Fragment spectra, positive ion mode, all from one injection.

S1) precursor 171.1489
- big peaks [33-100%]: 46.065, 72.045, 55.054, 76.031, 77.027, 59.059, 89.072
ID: Ion C9H19N2O+, likely [M+H]+ of C9H18N2O; structure open. Retention time: 9.6 min. Energy setting: 50.
Candidates for C9H18N2O [M+H]+, with the chance of each: 3-Cyclohexyl-1,1-dimethylurea, CN(C)C(=O)NC1CCCCC1 (0.30); none of these (0.70)

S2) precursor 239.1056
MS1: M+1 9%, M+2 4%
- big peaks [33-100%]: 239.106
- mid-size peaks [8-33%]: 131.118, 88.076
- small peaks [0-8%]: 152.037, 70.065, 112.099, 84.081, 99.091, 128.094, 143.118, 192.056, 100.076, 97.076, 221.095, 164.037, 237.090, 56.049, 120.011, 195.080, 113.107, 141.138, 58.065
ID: [M+H]+, C8H18N2O4S, O=S(=O)([O-])CCN1CC[NH+](CCO)CC1, 4-(2-Hydroxyethyl)-1-piperazineethanesulfonic acid [level 2]. Retention time: 9.6 min. Energy setting: 50.

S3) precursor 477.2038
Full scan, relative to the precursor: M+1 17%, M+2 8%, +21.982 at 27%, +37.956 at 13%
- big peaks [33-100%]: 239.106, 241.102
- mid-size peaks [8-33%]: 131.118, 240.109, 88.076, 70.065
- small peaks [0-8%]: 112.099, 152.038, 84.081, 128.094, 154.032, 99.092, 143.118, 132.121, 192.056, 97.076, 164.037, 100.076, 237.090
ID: Ion formula C16H37N4O8S2+; adduct and structure open. Class: Diazinanes. Retention time: 9.6 min. Energy setting: 50.

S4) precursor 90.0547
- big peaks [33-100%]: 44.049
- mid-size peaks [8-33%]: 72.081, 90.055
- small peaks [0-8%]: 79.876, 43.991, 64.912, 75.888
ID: Ion C3H8NO2+, likely [M+H]+ of C3H7NO2; structure open. Retention time: 9.6 min. Energy setting: 50.
Candidates for C3H7NO2 [M+H]+, with the chance of each: Sarcosine, CNCC(=O)O (0.34); beta-Alanine, NCCC(=O)O (0.03); none of these (0.63)

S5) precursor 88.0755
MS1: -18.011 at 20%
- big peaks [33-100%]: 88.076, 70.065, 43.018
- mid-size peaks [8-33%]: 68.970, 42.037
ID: Ion formula C4H10NO+; adduct and structure open. Possibly formed in the source. Retention time: 9.6 min. Energy setting: 50.

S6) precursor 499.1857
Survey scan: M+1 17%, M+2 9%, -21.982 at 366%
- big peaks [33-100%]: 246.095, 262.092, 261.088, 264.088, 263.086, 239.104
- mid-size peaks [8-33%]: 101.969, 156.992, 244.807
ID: Ion formula C16H36N4NaO8S2+; adduct and structure open. This ion alone may not settle the call. Retention time: 9.6 min. Energy setting: 50.

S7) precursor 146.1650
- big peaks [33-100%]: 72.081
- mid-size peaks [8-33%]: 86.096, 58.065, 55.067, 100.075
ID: Ion C7H20N3+, likely [M+H]+ of C7H19N3; structure open. Class: Organonitrogen compounds. Retention time: 9.6 min. Energy setting: 50.
Candidates for C7H19N3 [M+H]+, with the chance of each: spermidine, NCCCCNCCCN (0.30); none of these (0.70)

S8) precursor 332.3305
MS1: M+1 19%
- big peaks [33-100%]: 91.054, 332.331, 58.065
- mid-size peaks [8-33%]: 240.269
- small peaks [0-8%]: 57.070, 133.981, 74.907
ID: Ion formula C23H42N+; adduct and structure open. Retention time: 9.6 min. Energy setting: 50.

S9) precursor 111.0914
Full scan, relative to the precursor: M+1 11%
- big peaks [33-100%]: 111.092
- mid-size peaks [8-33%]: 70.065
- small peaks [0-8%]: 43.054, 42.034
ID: Ion formula C6H11N2+; adduct and structure open. Retention time: 9.6 min. Energy setting: 50.

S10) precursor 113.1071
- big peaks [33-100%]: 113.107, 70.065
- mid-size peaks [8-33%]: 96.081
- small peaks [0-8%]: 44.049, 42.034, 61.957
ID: Ion formula C6H13N2+; adduct and structure open. Retention time: 9.6 min. Energy setting: 50.

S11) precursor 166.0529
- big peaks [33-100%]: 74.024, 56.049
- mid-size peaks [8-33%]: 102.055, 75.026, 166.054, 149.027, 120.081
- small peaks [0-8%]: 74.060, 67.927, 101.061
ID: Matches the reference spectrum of Methionine sulfoxide. Formula C5H11NO3S, ion [M+H]+, structure CS(=O)CCC(N)C(=O)O. Isomers are not excluded. Retention time: 9.6 min. Energy setting: 50.

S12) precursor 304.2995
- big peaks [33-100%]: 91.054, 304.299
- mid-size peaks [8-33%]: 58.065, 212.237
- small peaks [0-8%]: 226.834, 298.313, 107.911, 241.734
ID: Ion formula C21H38N+; adduct and structure open. Retention time: 9.7 min. Energy setting: 50.

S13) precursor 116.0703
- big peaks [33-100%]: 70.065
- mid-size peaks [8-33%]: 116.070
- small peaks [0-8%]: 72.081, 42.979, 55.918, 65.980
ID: Ion C5H10NO2+, likely [M+H]+ of C5H9NO2; structure open. Retention time: 9.7 min. Energy setting: 50.
Candidates for C5H9NO2 [M+H]+, with the chance of each: Proline, O=C(O)C1CCCN1 (0.37); Allylglycine, C=CCC(N)C(=O)O (0.04); none of these (0.59)

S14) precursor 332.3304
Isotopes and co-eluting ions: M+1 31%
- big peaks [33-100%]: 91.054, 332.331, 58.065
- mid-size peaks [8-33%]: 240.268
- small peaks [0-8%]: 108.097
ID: [M]+ of C23H42N: Benzyl-dimethyl-tetradecylammonium, CCCCCCCCCCCCCC[N+](C)(C)Cc1ccccc1, or an isomer much like it. Retention time: 9.7 min. Energy setting: 50.
Candidates for C23H42N [M]+, with the chance of each: Benzyl-dimethyl-tetradecylammonium, CCCCCCCCCCCCCC[N+](C)(C)Cc1ccccc1 (0.96); none of these (0.04)

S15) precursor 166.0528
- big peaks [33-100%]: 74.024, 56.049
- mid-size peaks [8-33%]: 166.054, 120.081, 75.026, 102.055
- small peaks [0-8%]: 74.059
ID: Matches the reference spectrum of Methionine sulfoxide. Formula C5H11NO3S, ion [M+H]+, structure CS(=O)CCC(N)C(=O)O. Retention time: 9.7 min. Energy setting: 50.

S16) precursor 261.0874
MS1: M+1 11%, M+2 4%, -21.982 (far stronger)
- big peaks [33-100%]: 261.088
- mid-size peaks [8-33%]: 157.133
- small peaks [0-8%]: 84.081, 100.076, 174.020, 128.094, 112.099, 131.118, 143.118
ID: [M+Na]+ of C8H18N2O4S: 4-(2-Hydroxyethyl)-1-piperazineethanesulfonic acid, O=S(=O)(O)CCN1CCN(CCO)CC1. Retention time: 9.7 min. Energy setting: 50.
Candidates for C8H18N2O4S [M+Na]+, with the chance of each: 4-(2-Hydroxyethyl)-1-piperazineethanesulfonic acid, O=S(=O)(O)CCN1CCN(CCO)CC1 (0.98); none of these (0.02)

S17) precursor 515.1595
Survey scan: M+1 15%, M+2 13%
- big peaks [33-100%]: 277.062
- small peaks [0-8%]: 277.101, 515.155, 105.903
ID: Ion formula C16H36KN4O8S2+; adduct and structure open. This ion alone may not settle the call. Retention time: 9.7 min. Energy setting: 50.

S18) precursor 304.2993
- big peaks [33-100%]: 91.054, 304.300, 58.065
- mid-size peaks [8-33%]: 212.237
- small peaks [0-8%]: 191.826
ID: [M]+ of C21H38N: Benzododecinium, CCCCCCCCCCCC[N+](C)(C)Cc1ccccc1, or an isomer much like it. Class: Benzene and substituted derivatives. Retention time: 9.7 min. Energy setting: 50.
Candidates for C21H38N [M]+, with the chance of each: Benzododecinium, CCCCCCCCCCCC[N+](C)(C)Cc1ccccc1 (0.97); none of these (0.03)

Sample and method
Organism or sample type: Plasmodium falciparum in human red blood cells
Instrument: Thermo Orbitrap Exploris 240
Strain: PfD7-GFP
Material: red blood cells
Dose: 41 µM
Time: 12 h
Health: infected
Sample: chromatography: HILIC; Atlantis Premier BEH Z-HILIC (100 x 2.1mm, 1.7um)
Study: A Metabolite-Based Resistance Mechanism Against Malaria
